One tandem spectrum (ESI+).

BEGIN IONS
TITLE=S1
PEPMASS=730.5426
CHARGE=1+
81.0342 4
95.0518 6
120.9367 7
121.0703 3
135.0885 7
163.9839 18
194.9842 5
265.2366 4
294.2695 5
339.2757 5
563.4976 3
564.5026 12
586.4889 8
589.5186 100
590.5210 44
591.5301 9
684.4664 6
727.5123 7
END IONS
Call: phosphatidylethanolamine; PE 35:2; C40H76NO8P; [M+H]+. It comes off at 6.4 min.
Peak formulas, by exact mass: 589.5186 C38H69O4+; 81.0342 C5H5O+

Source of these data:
Organism: Staphylococcus sp.
Mass spectrometer: impact HD
Medium: TSB
Material: culture extract of skin isolate
Extract: SPE HLB, 100% MeOH elution
Setting: human skin isolate
Data set: Human Skin Microbiome Isolates
Accession: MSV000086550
